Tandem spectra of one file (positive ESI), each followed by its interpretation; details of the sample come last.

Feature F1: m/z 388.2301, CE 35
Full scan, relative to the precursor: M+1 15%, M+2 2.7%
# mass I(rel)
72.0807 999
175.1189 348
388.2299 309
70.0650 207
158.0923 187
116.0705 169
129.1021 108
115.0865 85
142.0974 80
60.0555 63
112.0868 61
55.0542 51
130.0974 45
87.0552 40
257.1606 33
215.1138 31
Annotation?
Assigned ions: 175.1189 C6H15N4O2+, 72.0807 C4H10N+, 70.0650 C4H8N+. Likely formula C15H29N7O5 ([M+H]+, ion C15H30N7O5+). Likely class: Polypeptides. Retention 9.1 min.

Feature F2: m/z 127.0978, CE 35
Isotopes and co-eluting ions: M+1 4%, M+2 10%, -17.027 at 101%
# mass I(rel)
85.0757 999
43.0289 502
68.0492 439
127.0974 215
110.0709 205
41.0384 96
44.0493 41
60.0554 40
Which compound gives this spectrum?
Peaks explained: 110.0709 C5H8N3+, 85.0757 C4H9N2+, 68.0492 C4H6N+. Likely formula C5H10N4 ([M+H]+, ion C5H11N4+). Likely class: Organonitrogen compounds. Retention 9.3 min.
Candidates for C5H10N4 [M+H]+, with the chance of each: 2-(3-cyanopropyl)guanidine, N#CCCCN=C(N)N: 0.50 | CC1CC=NN1C(=N)N (in silico): 0.03 | other: 0.47

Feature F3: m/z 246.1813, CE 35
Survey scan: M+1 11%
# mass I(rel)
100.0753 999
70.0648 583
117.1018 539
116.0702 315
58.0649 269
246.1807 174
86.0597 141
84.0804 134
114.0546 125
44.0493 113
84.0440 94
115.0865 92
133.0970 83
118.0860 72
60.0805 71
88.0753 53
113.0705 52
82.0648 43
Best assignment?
Composition C11H24N3O3+; not identified further. Retention 9.2 min.
Candidates for C11H24N3O3 [M]+, with the chance of each: C[N+](C)(C)CC(=O)NCCCCC(N)C(=O)O: 0.30 | C[N+](C)(C)CC(=O)NC(CCCCN)C(=O)O (in silico): 0.08 | other: 0.62

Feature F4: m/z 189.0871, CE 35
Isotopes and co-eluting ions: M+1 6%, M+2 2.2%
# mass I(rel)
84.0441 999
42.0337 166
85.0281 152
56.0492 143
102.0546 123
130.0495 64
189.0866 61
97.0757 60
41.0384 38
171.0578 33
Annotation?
Fragments: 85.0281 C4H5O2+, 84.0441 C4H6NO+, 42.0337 C2H4N+. Likely formula C7H12N2O4 ([M+H]+, ion C7H13N2O4+). Likely class: Carboxylic acids and derivatives. Retention 8.8 min.
Candidates for C7H12N2O4 [M+H]+, with the chance of each: 2-(1-aminoethylideneamino)pentanedioic acid, CC(N)=NC(CCC(=O)O)C(=O)O: 0.27 | 2-(ethyldiazenyl)pentanedioic acid, CCN=NC(CCC(=O)O)C(=O)O: 0.10 | 2-(methyliminomethylamino)pentanedioic acid, CN=CNC(CCC(=O)O)C(=O)O: 0.08 | other: 0.55

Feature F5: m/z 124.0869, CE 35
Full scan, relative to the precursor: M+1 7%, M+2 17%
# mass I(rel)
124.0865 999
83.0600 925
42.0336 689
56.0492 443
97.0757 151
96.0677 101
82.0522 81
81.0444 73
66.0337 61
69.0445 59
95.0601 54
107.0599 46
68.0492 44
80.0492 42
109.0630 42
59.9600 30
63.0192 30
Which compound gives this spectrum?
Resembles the [M+H]+ spectrum of 2,3,5-Trimethylpyrazine (Cc1cnc(C)c(C)n1, m/z 123.0917); the precursor differs by +N -CH. So [M+H]+ of C6H9N3. The link is tentative. Retention 9.0 min.

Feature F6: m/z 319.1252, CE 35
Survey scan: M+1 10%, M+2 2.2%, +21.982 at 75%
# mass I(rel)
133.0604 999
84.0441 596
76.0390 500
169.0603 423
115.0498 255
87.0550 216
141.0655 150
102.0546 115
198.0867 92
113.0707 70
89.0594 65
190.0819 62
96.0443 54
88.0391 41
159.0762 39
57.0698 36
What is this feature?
Likely formula C11H18N4O7 ([M+H]+, ion C11H19N4O7+). Likely class: Polypeptides. Retention 9.2 min.
Candidates for C11H18N4O7 [M+H]+, with the chance of each: NC(CCC(=O)O)C(=O)NCC(=O)NCC(=O)NCC(=O)O (in silico): 0.21 | other: 0.79

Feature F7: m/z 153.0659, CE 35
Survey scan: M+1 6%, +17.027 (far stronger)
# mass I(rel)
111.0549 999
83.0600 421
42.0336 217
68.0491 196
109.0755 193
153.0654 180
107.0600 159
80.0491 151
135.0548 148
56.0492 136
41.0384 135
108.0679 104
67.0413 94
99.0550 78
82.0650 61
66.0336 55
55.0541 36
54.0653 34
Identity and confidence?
Peaks explained: 111.0549 C5H7N2O+, 83.0600 C4H7N2+, 68.0491 C4H6N+, 42.0336 C2H4N+. Composition C7H9N2O2+; not identified further. Retention 8.9 min.

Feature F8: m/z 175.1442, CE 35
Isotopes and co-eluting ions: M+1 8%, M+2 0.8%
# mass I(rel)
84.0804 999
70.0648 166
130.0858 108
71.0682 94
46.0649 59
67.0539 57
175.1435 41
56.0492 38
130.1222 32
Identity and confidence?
The precursor loses C2H7N (dimethylamine or ethylamine) to 130.0858. Level 2: N6,N6-Dimethyllysine | C8H18N2O2 | [M+H]+ | CN(C)CCCCC(N)C(=O)O. Retention 9.1 min.

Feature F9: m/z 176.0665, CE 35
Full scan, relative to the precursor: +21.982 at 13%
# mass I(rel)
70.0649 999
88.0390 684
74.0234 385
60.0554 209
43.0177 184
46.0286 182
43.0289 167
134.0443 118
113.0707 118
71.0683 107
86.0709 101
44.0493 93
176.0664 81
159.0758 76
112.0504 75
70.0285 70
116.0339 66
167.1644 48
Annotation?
Fragments: 88.0390 C3H6NO2+, 74.0234 C2H4NO2+, 70.0649 C4H8N+, 43.0177 C2H3O+. [M+H]+ of C5H9N3O4. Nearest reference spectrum Guanidinosuccinate, N=C(N)NC(CC(=O)O)C(=O)O; the fit is partial, so an isomer is as likely. Class: Organic acids and derivatives > Carboxylic acids and derivatives. Retention 9.0 min.

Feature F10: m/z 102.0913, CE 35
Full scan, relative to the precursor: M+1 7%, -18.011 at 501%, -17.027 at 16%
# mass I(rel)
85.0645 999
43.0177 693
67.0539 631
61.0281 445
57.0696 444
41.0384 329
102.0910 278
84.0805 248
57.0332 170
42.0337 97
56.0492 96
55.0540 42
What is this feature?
Main product ions: 85.0645 C5H9O+, 67.0539 C5H7+, 43.0177 C2H3O+. Composition C5H12NO+; not identified further. Retention 9.3 min.

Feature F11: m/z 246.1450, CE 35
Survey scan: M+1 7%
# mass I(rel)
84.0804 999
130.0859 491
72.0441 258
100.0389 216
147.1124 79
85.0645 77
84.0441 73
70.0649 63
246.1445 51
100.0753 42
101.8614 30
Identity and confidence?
Peaks explained: 130.0859 C6H12NO2+, 84.0804 C5H10N+. Likely formula C10H19N3O4 ([M+H]+, ion C10H20N3O4+). Likely class: Carboxylic acids and derivatives. Retention 9.2 min.

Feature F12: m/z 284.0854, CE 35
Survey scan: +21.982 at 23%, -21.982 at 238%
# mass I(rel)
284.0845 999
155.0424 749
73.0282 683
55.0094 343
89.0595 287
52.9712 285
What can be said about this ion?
Likely formula C9H15N3O6 ([M+Na]+, ion C9H15N3NaO6+). Likely class: Carboxylic acids and derivatives. This ion alone may not settle the call. Retention 9.2 min.

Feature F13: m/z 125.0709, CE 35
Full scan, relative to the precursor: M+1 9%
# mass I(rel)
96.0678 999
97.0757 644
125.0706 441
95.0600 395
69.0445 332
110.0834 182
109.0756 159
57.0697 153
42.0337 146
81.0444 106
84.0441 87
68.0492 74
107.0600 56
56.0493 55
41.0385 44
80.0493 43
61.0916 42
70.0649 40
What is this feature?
Fragments: 97.0757 C5H9N2+, 95.0600 C5H7N2+, 69.0445 C3H5N2+. Likely formula C6H8N2O ([M+H]+, ion C6H9N2O+). Retention 8.9 min.
Candidates for C6H8N2O [M+H]+, with the chance of each: 2-(3-methylimidazol-4-yl)acetaldehyde, Cn1cncc1CC=O: 0.19 | Cn1cnc(CC=O)c1: 0.19 | 4-methylpyrazine-1-carbaldehyde, CN1C=CN(C=O)C=C1: 0.03 | other: 0.59

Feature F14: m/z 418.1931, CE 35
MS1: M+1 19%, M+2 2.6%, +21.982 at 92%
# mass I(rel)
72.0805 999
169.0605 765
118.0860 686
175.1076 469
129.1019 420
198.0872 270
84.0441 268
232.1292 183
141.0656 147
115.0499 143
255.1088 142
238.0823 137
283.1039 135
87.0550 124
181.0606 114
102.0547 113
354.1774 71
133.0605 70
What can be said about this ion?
Fragments: 169.0605 C7H9N2O3+, 118.0860 C5H12NO2+, 72.0805 C4H10N+. Likely formula C16H27N5O8 ([M+H]+, ion C16H28N5O8+). Likely class: Polypeptides. Retention 9.0 min.
Candidates for C16H27N5O8 [M+H]+, with the chance of each: CC(C)C(NC(=O)CNC(=O)CNC(=O)CNC(=O)C(N)CCC(=O)O)C(=O)O (in silico): 0.21 | other: 0.79

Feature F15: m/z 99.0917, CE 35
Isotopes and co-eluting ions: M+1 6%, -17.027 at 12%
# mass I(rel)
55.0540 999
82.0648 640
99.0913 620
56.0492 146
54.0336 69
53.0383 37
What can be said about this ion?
Assigned ions: 82.0648 C5H8N+, 56.0492 C3H6N+, 55.0540 C4H7+. Composition C5H11N2+; not identified further. Likely class: Organonitrogen compounds. Retention 9.3 min.
Candidates for C5H10N2 [M+H]+, with the chance of each: 5-aminopentanenitrile, N#CCCCCN: 0.44 | other: 0.56

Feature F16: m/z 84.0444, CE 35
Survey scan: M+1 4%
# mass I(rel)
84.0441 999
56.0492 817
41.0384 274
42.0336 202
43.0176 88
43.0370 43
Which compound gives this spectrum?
Peaks explained: 56.0492 C3H6N+, 43.0176 C2H3O+, 42.0336 C2H4N+, 41.0384 C3H5+. Composition C4H6NO+; not identified further. May be an in-source fragment. Retention 8.9 min.

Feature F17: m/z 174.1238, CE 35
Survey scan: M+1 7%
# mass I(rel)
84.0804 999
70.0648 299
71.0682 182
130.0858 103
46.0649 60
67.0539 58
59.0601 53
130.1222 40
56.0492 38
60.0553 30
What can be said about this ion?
Fragments: 130.0858 C6H12NO2+, 84.0804 C5H10N+, 70.0648 C4H8N+. Likely formula C7H15N3O2 ([M+H]+, ion C7H16N3O2+). Likely class: Carboxylic acids and derivatives. Retention 9.1 min.
Candidates for C7H15N3O2 [M+H]+, with the chance of each: Indospicine, N=C(N)CCCCC(N)C(=O)O: 0.08 | NIO, CC(=N)NCCCC(N)C(=O)O: 0.05 | other: 0.87

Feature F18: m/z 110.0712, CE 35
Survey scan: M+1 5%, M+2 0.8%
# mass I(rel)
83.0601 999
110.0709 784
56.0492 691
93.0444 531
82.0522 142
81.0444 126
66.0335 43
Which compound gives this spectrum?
Composition C5H8N3+; not identified further. May be an in-source fragment. Retention 9.0 min.

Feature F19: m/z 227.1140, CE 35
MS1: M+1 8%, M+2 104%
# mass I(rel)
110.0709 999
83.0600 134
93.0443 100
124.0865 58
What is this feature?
Main product ions: 110.0709 C5H8N3+, 83.0600 C4H7N2+. Likely formula C9H14N4O3 ([M+H]+, ion C9H15N4O3+). Likely class: Carboxylic acids and derivatives. Retention 8.8 min.
Candidates for C9H14N4O3 [M+H]+, with the chance of each: CC(NC(=O)C(N)Cc1cnc[nH]1)C(=O)O: 0.12 | Alanylhistidine, CC(N)C(=O)NC(Cc1cnc[nH]1)C(=O)O: 0.03 | other: 0.85

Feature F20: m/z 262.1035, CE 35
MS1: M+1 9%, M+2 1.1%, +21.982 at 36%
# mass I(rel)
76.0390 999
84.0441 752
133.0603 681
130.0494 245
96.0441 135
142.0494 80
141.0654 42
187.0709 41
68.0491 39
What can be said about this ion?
Peaks explained: 142.0494 C6H8NO3+, 133.0603 C4H9N2O3+, 130.0494 C5H8NO3+, 96.0441 C5H6NO+, 84.0441 C4H6NO+, 76.0390 C2H6NO2+. Likely formula C9H15N3O6 ([M+H]+, ion C9H16N3O6+). Likely class: Carboxylic acids and derivatives. Retention 9.2 min.
Candidates for C9H15N3O6 [M+H]+, with the chance of each: NC(CCC(=O)NCC(=O)NCC(=O)O)C(=O)O: 0.45 | other: 0.55

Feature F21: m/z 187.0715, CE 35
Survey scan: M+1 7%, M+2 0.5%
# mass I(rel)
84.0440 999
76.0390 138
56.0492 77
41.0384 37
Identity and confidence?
Peaks explained: 84.0440 C4H6NO+, 76.0390 C2H6NO2+, 56.0492 C3H6N+. Composition C7H11N2O4+; not identified further. Retention 9.1 min.
Candidates, with the chance of each: NC(CCC(=O)O)C(=O)NCC(=O)O as [M+H-H2O]+: 0.12 | Pyroglutamylglycine, O=C(O)CNC(=O)C1CCC(O)=N1 as [M+H]+: 0.08 | other: 0.80

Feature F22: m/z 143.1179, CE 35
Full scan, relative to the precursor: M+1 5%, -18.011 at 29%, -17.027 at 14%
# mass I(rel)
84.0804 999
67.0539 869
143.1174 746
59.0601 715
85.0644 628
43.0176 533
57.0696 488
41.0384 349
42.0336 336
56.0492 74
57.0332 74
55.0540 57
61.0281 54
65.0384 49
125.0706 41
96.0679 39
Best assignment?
Main product ions: 85.0644 C5H9O+, 84.0804 C5H10N+, 67.0539 C5H7+, 59.0601 C2H7N2+, 57.0696 C4H9+, 43.0176 C2H3O+. Composition C7H15N2O+; not identified further. Retention 9.1 min.

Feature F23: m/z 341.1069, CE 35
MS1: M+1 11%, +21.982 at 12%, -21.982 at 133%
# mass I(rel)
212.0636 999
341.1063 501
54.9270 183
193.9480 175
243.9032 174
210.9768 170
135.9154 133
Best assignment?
Likely formula C11H18N4O7 ([M+Na]+, ion C11H18N4NaO7+). Likely class: Polypeptides. This ion alone may not settle the call. Retention 9.2 min.

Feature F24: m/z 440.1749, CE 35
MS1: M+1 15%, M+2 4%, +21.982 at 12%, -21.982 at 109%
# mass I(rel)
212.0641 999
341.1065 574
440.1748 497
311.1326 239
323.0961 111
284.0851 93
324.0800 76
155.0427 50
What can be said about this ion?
Fragment formulas: 341.1065 C11H18N4NaO7+, 284.0851 C9H15N3NaO6+, 212.0641 C6H11N3NaO4+, 155.0427 C4H8N2NaO3+. Likely formula C16H27N5O8 ([M+Na]+, ion C16H27N5NaO8+). Retention 9.0 min.
Candidates for C16H27N5O8 [M+Na]+, with the chance of each: CC(C)C(NC(=O)CNC(=O)C(CC(N)=O)NC(=O)CCC(N)C(=O)O)C(=O)O (in silico): 0.11 | other: 0.89

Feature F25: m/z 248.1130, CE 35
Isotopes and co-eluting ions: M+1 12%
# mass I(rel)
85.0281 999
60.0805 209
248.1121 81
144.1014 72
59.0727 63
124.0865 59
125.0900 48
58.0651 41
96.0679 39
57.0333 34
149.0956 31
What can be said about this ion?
Assigned ions: 85.0281 C4H5O2+, 60.0805 C3H10N+. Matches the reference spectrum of Malonylcarnitine. Formula C10H17NO6, ion [M+H]+, structure C[N+](C)(C)CC(CC(=O)[O-])OC(=O)CC(=O)O. Shorthand CAR 3:1;O2. Retention 8.9 min.

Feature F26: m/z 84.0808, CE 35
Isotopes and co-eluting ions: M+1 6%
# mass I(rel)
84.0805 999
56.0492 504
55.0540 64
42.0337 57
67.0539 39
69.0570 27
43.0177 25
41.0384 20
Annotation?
Peaks explained: 67.0539 C5H7+, 56.0492 C3H6N+, 55.0540 C4H7+, 42.0337 C2H4N+. Composition C5H10N+; not identified further. Retention 9.3 min.

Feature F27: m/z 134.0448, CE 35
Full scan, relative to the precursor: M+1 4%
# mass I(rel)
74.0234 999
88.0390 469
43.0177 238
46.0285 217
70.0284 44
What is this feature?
The precursor loses CH2O2 (formic acid (or H2O + CO)) to 88.0390, C2H4O2 (acetic acid) to 74.0234. Level 2: Aspartic acid | C4H7NO4 | [M+H]+ | NC(CC(=O)O)C(=O)O Regioisomers cannot be ruled out by MS2. (Organic acids and derivatives / Carboxylic acids and derivatives). Retention 9.1 min.

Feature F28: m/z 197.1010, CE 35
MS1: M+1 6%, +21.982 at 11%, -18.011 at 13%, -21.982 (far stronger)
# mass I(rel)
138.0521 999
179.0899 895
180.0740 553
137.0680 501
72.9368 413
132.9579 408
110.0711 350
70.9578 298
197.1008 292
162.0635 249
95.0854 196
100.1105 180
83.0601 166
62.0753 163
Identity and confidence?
The precursor loses H3N (ammonia) to 180.0740, H2O (water) to 179.0899. Tentative: Arginine (C6H14N4O2, [M+Na]+), N=C(N)NCCCC(N)C(=O)O, or a close isomer. Retention 9.3 min.

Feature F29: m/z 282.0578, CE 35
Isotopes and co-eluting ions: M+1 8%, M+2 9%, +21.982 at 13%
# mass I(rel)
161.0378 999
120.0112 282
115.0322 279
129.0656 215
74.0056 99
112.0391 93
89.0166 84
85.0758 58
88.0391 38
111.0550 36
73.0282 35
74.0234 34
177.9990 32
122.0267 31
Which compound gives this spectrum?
Assigned ions: 161.0378 C5H9N2O2S+, 120.0112 C3H6NO2S+. Likely formula C8H15N3O4S2 ([M+H]+, ion C8H16N3O4S2+). Likely class: Carboxylic acids and derivatives. Retention 9.2 min.
Candidates for C8H15N3O4S2 [M+H]+, with the chance of each: CC(N)=NC(CSSCC(N)C(=O)O)C(=O)O (in silico): 0.18 | NC=CC(N)(CSSCC(N)C(=O)O)C(=O)O: 0.06 | other: 0.76

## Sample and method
Organism or sample type: Homo sapiens
Mass spectrometer: Thermo Orbitrap Fusion Lumos Tribrid
Sample metadata: treatment: CD19 CAR T cell therapy; time: day 28 after CAR T infusion; method: HILIC positive; clinical group: leukemia, long-term responder to CD19 CAR T therapy; material: bone marrow serum; outcome: Long-term responders
Project: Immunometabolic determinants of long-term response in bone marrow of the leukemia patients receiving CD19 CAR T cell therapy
